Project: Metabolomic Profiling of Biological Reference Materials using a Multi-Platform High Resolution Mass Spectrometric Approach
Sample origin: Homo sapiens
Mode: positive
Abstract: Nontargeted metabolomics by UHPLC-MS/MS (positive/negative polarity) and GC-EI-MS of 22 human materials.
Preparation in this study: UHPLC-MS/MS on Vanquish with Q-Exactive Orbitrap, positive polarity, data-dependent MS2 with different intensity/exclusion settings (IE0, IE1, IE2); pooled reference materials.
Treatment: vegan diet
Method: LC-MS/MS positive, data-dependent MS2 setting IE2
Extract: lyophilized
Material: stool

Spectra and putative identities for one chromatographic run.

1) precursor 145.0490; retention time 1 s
> 33 %	99.0439 [C5H7O2+ (loss of CH2O2)]
8–33 %	71.0492 [C4H7O+ (loss of C2H2O3)]	85.0282 [C4H5O2+ (loss of C2H4O2)]	116.9660	121.9661	122.0193	127.0389 [C6H7O3+ (loss of H2O)]	145.0494 [C6H9O4+ precursor]
≤ 8 %	55.0181	57.0338 [C3H5O+ (loss of C3H4O3)]	81.0335 [C5H5O+ (loss of CH2O2 + H2O)]	83.0126 [C4H3O2+ (loss of C2H6O2)]	84.9594	102.9702
Composition C6H9O4+; not identified further. Estimated probability 1.00.

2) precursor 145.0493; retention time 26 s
> 33 %	99.0439 [C5H7O2+ (loss of CH2O2)]
8–33 %	71.0491 [C4H7O+ (loss of C2H2O3)]	81.0335 [C5H5O+ (loss of CH2O2 + H2O)]	116.9660	121.9661	122.0193	127.0387 [C6H7O3+ (loss of H2O)]	145.0493 [C6H9O4+ precursor]
≤ 8 %	53.0389 [C4H5+ (loss of C2H4O4)]	57.0339	84.9597	85.0283 [C4H5O2+ (loss of C2H4O2)]	101.0232	126.9553
Composition C6H9O4+; not identified further. Estimated probability 1.00.

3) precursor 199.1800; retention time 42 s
> 33 %	74.0964 [C4H12N+ (loss of C7H11NO)]	100.0755 [C5H10NO+ (loss of C6H13N)]	199.1805 [C11H23N2O+ precursor]
8–33 %	156.9971
≤ 8 %	70.8990	78.9946	80.0767	85.9910	121.9967
Likely formula C11H22N2O ([M+H]+, ion C11H23N2O+). Estimated probability 0.92.
Chance of each structure for C11H22N2O [M+H]+: 3-cyclohexyl-1,1-diethylurea, CCN(CC)C(=O)NC1CCCCC1, p=0.20 | not listed, p=0.80

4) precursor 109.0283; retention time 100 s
> 33 %	53.0389 [C4H5+ (loss of C2O2)]	81.0334 [C5H5O+ (loss of CO)]	109.0283 [C6H5O2+ precursor]
8–33 %	55.0181 [C3H3O+ (loss of C3H2O)]
≤ 8 %	67.0543	81.0698
Composition C6H5O2+; not identified further. Estimated probability 1.00.

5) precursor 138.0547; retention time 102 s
> 33 %	96.0442 [C5H6NO+ (loss of C2H2O)]	138.0548 [C7H8NO2+ precursor]
8–33 %	69.0335 [C4H5O+ (loss of C3H3NO)]	82.0650 [C5H8N+ (loss of C2O2)]
≤ 8 %	68.0495	93.0697	95.0853	96.0887	97.0283 [C5H5O2+ (loss of C2H3N)]	110.0599 [C6H8NO+ (loss of CO)]
Composition C7H8NO2+; not identified further. Estimated probability 1.00.

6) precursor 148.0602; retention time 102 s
> 33 %	84.0443 [C4H6NO+ (loss of CH2O2 + H2O)]	102.0548 [C4H8NO2+ (loss of CH2O2)]	130.0497 [C5H8NO3+ (loss of H2O)]
8–33 %	74.0058	88.0392	102.0911	120.0112	148.0602 [C5H10NO4+ precursor]
≤ 8 %	56.0497 [C3H6N+ (loss of C2H4O4)]	74.0235	75.0263	84.0805	85.0282 [C4H5O2+ (loss of CH5NO2)]	102.0007
C5H9NO4, seen as [M+H]+. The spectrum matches glutamic acid, C(N)(CCC(=O)O)C(=O)O (MSI level 2). A positional isomer or stereoisomer could give the same spectrum.

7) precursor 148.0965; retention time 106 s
> 33 %	84.0443 [C4H6NO+ (loss of C2H8O2)]	102.0912 [C5H12NO+ (loss of CH2O2)]	148.0966 [C6H14NO3+ precursor]
8–33 %	71.0491 [C4H7O+ (loss of C2H7NO2)]	84.0807 [C5H10N+ (loss of CH2O2 + H2O)]	102.0548 [C4H8NO2+ (loss of C2H6O)]	130.0496	130.0861 [C6H12NO2+ (loss of H2O)]
≤ 8 %	74.0058	88.0392 [C3H6NO2+ (loss of C3H8O)]	88.0756 [C4H10NO+ (loss of C2H4O2)]	104.0705	112.0754	120.0113
Composition C6H14NO3+; not identified further. Estimated probability 1.00.

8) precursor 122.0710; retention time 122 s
> 33 %	81.0446 [C4H5N2+ (loss of C2H3N)]	122.0711 [C6H8N3+ precursor]
8–33 %	62.9291	79.0540	105.0334
≤ 8 %	54.0342 [C3H4N+ (loss of C3H4N2)]	80.0495 [C5H6N+ (loss of CH2N2)]	90.1220	94.0648	95.0603 [C5H7N2+ (loss of HCN)]	97.0075
Composition C6H8N3+; not identified further. Estimated probability 0.99.

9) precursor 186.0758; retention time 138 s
> 33 %	126.0548 [C6H8NO2+ (loss of C2H4O2)]	138.0548 [C7H8NO2+ (loss of CH4O2)]	168.0651 [C8H10NO3+ (loss of H2O)]	186.0758 [C8H12NO4+ precursor]
8–33 %	84.0442 [C4H6NO+ (loss of C4H6O3)]	98.0603 [C5H8NO+ (loss of C3H4O3)]	106.0652 [C7H8N+ (loss of CH4O4)]	122.0600 [C7H8NO+ (loss of CH2O2 + H2O)]	140.0706 [C7H10NO2+ (loss of CH2O2)]	144.0654 [C6H10NO3+ (loss of C2H2O)]	168.1017	169.0970
≤ 8 %	158.0809 [C7H12NO3+ (loss of CO)]	168.0782
Composition C8H12NO4+; not identified further. Estimated probability 1.00.

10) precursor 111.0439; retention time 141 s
> 33 %	55.0545 [C4H7+ (loss of C2O2)]	111.0441 [C6H7O2+ precursor]
8–33 %	83.0490 [C5H7O+ (loss of CO)]	83.0602	83.0683
≤ 8 %	55.0182 [C3H3O+ (loss of C3H4O)]	56.0496	56.9650	65.0386 [C5H5+ (loss of CH2O2)]	67.0544 [C5H7+ (loss of CO2)]	69.0698	84.0446
Composition C6H7O2+; not identified further. Estimated probability 1.00.
Chance of each structure for C6H6O2 [M+H]+: Resorcinol, Oc1cccc(O)c1, p=0.22 | Hydroquinone, Oc1ccc(O)cc1, p=0.05 | not listed, p=0.73

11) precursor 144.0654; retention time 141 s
> 33 %	84.0807
8–33 %	98.0600 [C5H8NO+ (loss of CH2O2)]	114.0662	126.0911	127.0750	144.0654 [C6H10NO3+ precursor]
≤ 8 %	70.0651 [C4H8N+ (loss of C2H2O3)]	72.0443 [C3H6NO+ (loss of C3H4O2)]	74.0600 [C3H8NO+ (loss of C3H2O2)]	82.0650	98.0965	109.0645	116.9718	126.0550 [C6H8NO2+ (loss of H2O)]
Composition C6H10NO3+; not identified further. Estimated probability 0.99.

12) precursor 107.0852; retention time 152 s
> 33 %	79.0541 [C6H7+ (loss of C2H4)]	91.0541 [C7H7+ (loss of CH4)]	97.0075	105.0697	107.0854 [C8H11+ precursor]
8–33 %	88.9524	88.9902
≤ 8 %	53.0389 [C4H5+ (loss of C4H6)]	60.9581	65.0387 [C5H5+ (loss of C3H6)]	67.0541 [C5H7+ (loss of C3H4)]	70.9795	78.9970	95.0491
Composition C8H11+; not identified further. Estimated probability 1.00.
Chance of each structure for C8H12O [M+H-H2O]+: 2,5-dimethylcyclohexa-2,4-dien-1-ol, CC1=CC=C(C)C(O)C1, p=0.07 | 1,5-dimethylcyclohexa-2,4-dien-1-ol, CC1=CC=CC(C)(O)C1, p=0.06 | 1,4-dimethylcyclohexa-2,4-dien-1-ol, CC1=CCC(C)(O)C=C1, p=0.05 | not listed, p=0.82

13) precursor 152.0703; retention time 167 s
> 33 %	152.0703 [C8H10NO2+ precursor]
8–33 %	107.0492 [C7H7O+ (loss of CH3NO)]	110.0600 [C6H8NO+ (loss of C2H2O)]	134.0599 [C8H8NO+ (loss of H2O)]	135.0439 [C8H7O2+ (loss of NH3)]
≤ 8 %	56.0498 [C3H6N+ (loss of C5H4O2)]	59.0731	59.9593	96.0191	106.0649 [C7H8N+ (loss of CH2O2)]	107.9599	108.0440 [C6H6NO+ (loss of C2H4O)]	121.0881	124.0754 [C7H10NO+ (loss of CO)]
Composition C8H10NO2+; not identified further. Estimated probability 1.00.

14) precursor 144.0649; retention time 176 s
> 33 %	98.0600 [C5H8NO+ (loss of CH2O2)]	144.0654 [C6H10NO3+ precursor]
8–33 %	72.0444 [C3H6NO+ (loss of C3H4O2)]	84.0807	84.9595	86.0599 [C4H8NO+ (loss of C2H2O2)]	98.0963	116.9721	126.0549 [C6H8NO2+ (loss of H2O)]
≤ 8 %	70.0652 [C4H8N+ (loss of C2H2O3)]	85.0283 [C4H5O2+ (loss of C2H5NO)]	102.0549 [C4H8NO2+ (loss of C2H2O)]	115.0500	126.0912
Composition C6H10NO3+; not identified further. Estimated probability 0.92.

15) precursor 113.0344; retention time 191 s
> 33 %	113.0344 [C4H5N2O2+ precursor]
8–33 %	70.0288 [C3H4NO+ (loss of HNCO)]	96.0079 [C4H2NO2+ (loss of NH3)]
≤ 8 %	67.0543	71.9293	71.9403	72.9370	95.0239 [C4H3N2O+ (loss of H2O)]
Putatively Uracil (C4H4N2O2, [M+H]+): O=c1cc[nH]c(=O)[nH]1 Regioisomers cannot be ruled out by MS2.

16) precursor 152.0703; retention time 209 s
> 33 %	134.0599 [C8H8NO+ (loss of H2O)]	152.0703 [C8H10NO2+ precursor]
8–33 %	107.9598	110.0598 [C6H8NO+ (loss of C2H2O)]	124.0755 [C7H10NO+ (loss of CO)]
≤ 8 %	58.0654	77.9406	108.0435	131.8445
Composition C8H10NO2+; not identified further. Estimated probability 1.00.
Chance of each structure for C8H11NO3 [M+H-H2O]+: pyridoxine, Cc1ncc(CO)c(CO)c1O, p=0.30 | not listed, p=0.70

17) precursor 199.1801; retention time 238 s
> 33 %	74.0964 [C4H12N+ (loss of C7H11NO)]	199.1804 [C11H23N2O+ precursor]
8–33 %	100.0755 [C5H10NO+ (loss of C6H13N)]	156.9965
≤ 8 %	81.0445	84.0442 [C4H6NO+ (loss of C7H17N)]	99.0554 [C4H7N2O+ (loss of C7H16)]	116.0704	125.8298	153.1014	181.0965
Likely formula C11H22N2O ([M+H]+, ion C11H23N2O+). Likely class: Organic carbonic acids and derivatives. Estimated probability 0.91.
Chance of each structure for C11H22N2O [M+H]+: 3-cyclohexyl-1,1-diethylurea, CCN(CC)C(=O)NC1CCCCC1, p=0.20 | not listed, p=0.80

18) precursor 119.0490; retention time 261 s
> 33 %	91.0541 [C7H7+ (loss of CO)]	119.0489 [C8H7O+ precursor]
8–33 %	59.9304
≤ 8 %	65.0386	72.9371	73.0840	90.9476	116.9658
Composition C8H7O+; not identified further. Possibly formed in the source. Estimated probability 1.00.

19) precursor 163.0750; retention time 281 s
> 33 %	145.0647 [C10H9O+ (loss of H2O)]	163.0751 [C10H11O2+ precursor]
8–33 %	117.0698 [C9H9+ (loss of CH2O2)]
≤ 8 %	78.0393	84.9594	91.0577	115.0538 [C9H7+ (loss of CH4O2)]	121.0646 [C8H9O+ (loss of C2H2O)]	139.9815
Composition C10H11O2+; not identified further. Estimated probability 1.00.

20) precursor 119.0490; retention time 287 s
> 33 %	91.0541 [C7H7+ (loss of CO)]	119.0491 [C8H7O+ precursor]
8–33 %	59.9304
≤ 8 %	56.9425	65.0388	72.9371	73.0841	90.9475	108.9582	116.9663
Composition C8H7O+; not identified further. Possibly formed in the source. Estimated probability 1.00.

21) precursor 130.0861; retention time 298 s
> 33 %	84.0443 [C4H6NO+ (loss of C2H6O)]	84.0807 [C5H10N+ (loss of CH2O2)]	97.0075	130.0862 [C6H12NO2+ precursor]
8–33 %	56.0498 [C3H6N+ (loss of C3H6O2)]	70.0651 [C4H8N+ (loss of C2H4O2)]	70.9418	88.9523	102.0219	107.0006	120.0234	120.0318
≤ 8 %	55.9346	74.0600 [C3H8NO+ (loss of C3H4O)]
Composition C6H12NO2+; not identified further. Estimated probability 1.00.

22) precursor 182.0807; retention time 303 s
> 33 %	136.0756 [C8H10NO+ (loss of CH2O2)]	165.0545 [C9H9O3+ (loss of NH3)]
8–33 %	116.9661	119.0490 [C8H7O+ (loss of CH5NO2)]	123.0438 [C7H7O2+ (loss of C2H5NO)]	139.9820	147.0437 [C9H7O2+ (loss of H2O + NH3)]	182.0793 [C9H12NO3+ precursor]
≤ 8 %	91.0541 [C7H7+ (loss of C2H5NO3)]	154.0974	156.9980
Tyrosine, C9H11NO3, [M+H]+, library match (level 2). SMILES NC(Cc1ccc(O)cc1)C(=O)O

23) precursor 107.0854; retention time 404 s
> 33 %	91.0541 [C7H7+ (loss of CH4)]	97.0074	107.0854 [C8H11+ precursor]
8–33 %	79.0541 [C6H7+ (loss of C2H4)]	105.0697
≤ 8 %	65.0387 [C5H5+ (loss of C3H6)]	88.9525	88.9900	95.0488
Composition C8H11+; not identified further. Estimated probability 1.00.
Chance of each structure for C8H12O [M+H-H2O]+: 2,5-dimethylcyclohexa-2,4-dien-1-ol, CC1=CC=C(C)C(O)C1, p=0.07 | 1,5-dimethylcyclohexa-2,4-dien-1-ol, CC1=CC=CC(C)(O)C1, p=0.06 | 1,4-dimethylcyclohexa-2,4-dien-1-ol, CC1=CCC(C)(O)C=C1, p=0.05 | not listed, p=0.82

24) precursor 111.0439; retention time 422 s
> 33 %	55.0545 [C4H7+ (loss of C2O2)]	83.0490 [C5H7O+ (loss of CO)]	111.0440 [C6H7O2+ precursor]
8–33 %	55.0181 [C3H3O+ (loss of C3H4O)]	65.0386 [C5H5+ (loss of CH2O2)]	67.0546 [C5H7+ (loss of CO2)]	69.0335 [C4H5O+ (loss of C2H2O)]	106.0038
≤ 8 %	56.0498	68.9969 [C3HO2+ (loss of C3H6)]	82.0523	88.0041	93.0334 [C6H5O+ (loss of H2O)]	97.0090
Likely formula C6H6O2 ([M+H]+, ion C6H7O2+). Estimated probability 0.92.
Chance of each structure for C6H6O2 [M+H]+: 2-Furanacetaldehyde, O=CCc1ccco1, p=0.11 | Hydroquinone, Oc1ccc(O)cc1, p=0.05 | Resorcinol, Oc1cccc(O)c1, p=0.04 | 2-(furan-3-yl)acetaldehyde, O=CCc1ccoc1, p=0.03 | not listed, p=0.77

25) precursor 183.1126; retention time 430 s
> 33 %	183.1124 [C9H15N2O2+ precursor]
8–33 %	70.0651 [C4H8N+ (loss of C5H7NO2)]	83.0602 [C4H7N2+ (loss of C5H8O2)]
≤ 8 %	55.0544 [C4H7+ (loss of C5H8N2O2)]	100.0755 [C5H10NO+ (loss of C4H5NO)]	101.0596 [C5H9O2+ (loss of C4H6N2)]	113.9635	116.0703 [C5H10NO2+ (loss of C4H5N)]	123.0436 [C7H7O2+ (loss of C2H8N2)]	123.0916 [C7H11N2+ (loss of C2H4O2)]	124.0755 [C7H10NO+ (loss of C2H5NO)]	126.0292	131.9739	141.1019 [C7H13N2O+ (loss of C2H2O)]
Ion formula probably C9H15N2O2+. Estimated probability 0.69.

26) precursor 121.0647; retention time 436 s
> 33 %	121.0646 [C8H9O+ precursor]
8–33 %	91.0540 [C7H7+ (loss of CH2O)]	93.0699 [C7H9+ (loss of CO)]	95.0492 [C6H7O+ (loss of C2H2)]	103.0541 [C8H7+ (loss of H2O)]
≤ 8 %	53.0388 [C4H5+ (loss of C4H4O)]	65.0387 [C5H5+ (loss of C3H4O)]	79.0543 [C6H7+ (loss of C2H2O)]	84.9597	92.0815	104.0579	105.0438
Composition C8H9O+; not identified further. Estimated probability 1.00.

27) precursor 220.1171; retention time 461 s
> 33 %	90.0548 [C3H8NO2+ (loss of C6H10O3)]	202.1069 [C9H16NO4+ (loss of H2O)]	220.1169 [C9H18NO5+ precursor]
8–33 %	103.0751 [C5H11O2+ (piece *C(O)C(C)(C)CO)]	116.0340 [C4H6NO3+ (piece *C(=O)NCCC(=O)O)]	184.0964 [C9H14NO3+ (loss of 2 H2O)]
≤ 8 %	69.0698 [C5H9+ (loss of C4H9NO5)]	72.0444 [C3H6NO+ (loss of C6H12O4)]	85.0647 [C5H9O+ (loss of C4H9NO4)]	98.0234 [C4H4NO2+ (loss of C5H14O3)]	124.0754 [C7H10NO+ (loss of C2H8O4)]	142.0861 [C7H12NO2+ (loss of C2H6O3)]	166.0861 [C9H12NO2+ (loss of 3 H2O)]	174.1118 [C8H16NO3+ (loss of CH2O2)]
Putatively pantothenic acid (C9H17NO5, [M+H]+): CC(C)(CO)C(O)C(=O)NCCC(=O)O A positional isomer or stereoisomer could give the same spectrum.

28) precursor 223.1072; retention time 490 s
> 33 %	120.0806 [C8H10N+ phenylalanine immonium]	166.0860 [C9H12NO2+ (piece *NC(Cc1ccccc1)C(=O)O)]	177.1022 [C10H13N2O+ (loss of CH2O2)]
8–33 %	223.1111
≤ 8 %	123.0912	131.0488 [C9H7O+ (loss of C2H8N2O2)]	149.0592 [C9H9O2+ (piece *C(Cc1ccccc1)C(=O)O)]	163.0749	213.0320
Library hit: Glycyl-L-phenylalanine; C11H14N2O3; [M+H]+; NCC(=O)NC(Cc1ccccc1)C(=O)O. Regioisomers cannot be ruled out by MS2.

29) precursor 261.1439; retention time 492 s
> 33 %	86.0963 [C5H12N+ (loss of C6H9NO5)]	132.1018 [C6H14NO2+ (loss of C5H7NO3)]
8–33 %	84.0443 [C4H6NO+ (loss of C7H15NO4)]	130.0497 [C5H8NO3+ (loss of C6H13NO2)]	198.1121 [C10H16NO3+ (loss of CH5NO2)]	244.1175 [C11H18NO5+ (loss of NH3)]	261.1457 [C11H21N2O5+ precursor]
≤ 8 %	69.0700	158.0601	170.1175 [C9H16NO2+ (loss of C2H5NO3)]
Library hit: gamma-Glutamylleucine; C11H20N2O5; [M+H]+; CC(C)CC(NC(=O)CCC(N)C(=O)O)C(=O)O. A positional isomer or stereoisomer could give the same spectrum.

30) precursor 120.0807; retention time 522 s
> 33 %	120.0807 [C8H10N+ precursor]
8–33 %	97.0075	103.0540 [C8H7+ (loss of NH3)]
≤ 8 %	74.0599	78.9969	91.0540 [C7H7+ (loss of CH3N)]	92.0494 [C6H6N+ (loss of C2H4)]	92.0574	92.0814	93.0695 [C7H9+ (loss of HCN)]	102.9886	114.9353
Composition C8H10N+; not identified further. Estimated probability 1.00.

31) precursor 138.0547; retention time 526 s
> 33 %	67.0543 [C5H7+ (loss of C2HNO2)]	138.0548 [C7H8NO2+ precursor]
8–33 %	65.0387 [C5H5+ (loss of C2H3NO2)]	95.0490 [C6H7O+ (loss of HNCO)]	110.0600 [C6H8NO+ (loss of CO)]
≤ 8 %	55.9347	82.0652	92.0493 [C6H6N+ (loss of CH2O2)]	114.9707	120.0444	128.9507
Composition C7H8NO2+; not identified further. Estimated probability 1.00.

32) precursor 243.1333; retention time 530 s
> 33 %	86.0963 [C5H12N+ (loss of C6H7NO4)]	197.1282 [C10H17N2O2+ (loss of CH2O2)]	225.1232 [C11H17N2O3+ (loss of H2O)]
8–33 %	84.0443 [C4H6NO+ (loss of C7H13NO3)]	84.0806 [C5H10N+ (loss of C6H9NO4)]	98.0599 [C5H8NO+ (loss of C6H11NO3)]	126.0371	129.0656 [C5H9N2O2+ (loss of C6H10O2)]	225.0703
≤ 8 %	138.0368	158.0272	169.1336 [C9H17N2O+ (loss of C2H2O3)]	183.0574	243.1331 [C11H19N2O4+ precursor]
Composition C11H19N2O4+; not identified further. Estimated probability 1.00.

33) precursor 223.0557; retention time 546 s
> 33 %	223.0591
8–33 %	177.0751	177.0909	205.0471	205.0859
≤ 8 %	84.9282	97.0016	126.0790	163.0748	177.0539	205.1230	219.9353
Unknown.
